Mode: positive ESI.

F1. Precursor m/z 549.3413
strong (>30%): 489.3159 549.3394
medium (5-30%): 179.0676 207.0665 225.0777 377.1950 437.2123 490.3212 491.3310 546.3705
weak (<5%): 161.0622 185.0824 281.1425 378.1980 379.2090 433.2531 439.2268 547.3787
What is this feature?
C29H50NaO8+; most likely C29H50O8 as [M+Na]+. No structure assigned. Likely class: Carboxylic acids and derivatives. RT = 5.0 min.
Peak formulas, by exact mass: m/z 161.0622 C10H9O2+; m/z 179.0676 C8H12NaO3+; m/z 185.0824 C9H13O4+; m/z 207.0665 C11H11O4+; m/z 225.0777 C11H13O5+; m/z 281.1425 C15H21O5+; m/z 377.1950 C19H30NaO6+; m/z 433.2531 C23H38NaO6+; m/z 437.2123 C21H34NaO8+; m/z 489.3159 C27H46NaO6+ loss of C2H4O2; m/z 491.3310 C27H48NaO6+ loss of C2H2O2; m/z 549.3394 precursor

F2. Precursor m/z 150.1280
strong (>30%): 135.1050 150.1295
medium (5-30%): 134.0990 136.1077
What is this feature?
Composition C10H16N+; not identified further. RT = 3.1 min

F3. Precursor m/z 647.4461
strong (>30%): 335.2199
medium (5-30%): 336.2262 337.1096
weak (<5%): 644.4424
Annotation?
Composition C36H64NaO8+; not identified further. RT = 4.4 min

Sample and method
Listed for the study as a whole: unidentified soil organisms, unidentified plant colonizing microorganisms
MS platform: micrOTOF-Q II
Preparation in this study: Swabs soaked in ethyl acetate used to sample plant surfaces and soil; extracts analysed by LC-MS on a micrOTOF-Q II.
Extract: ethyl acetate
Material: leaf swab
Data set: Tomato Plant 3D Swabs with controls
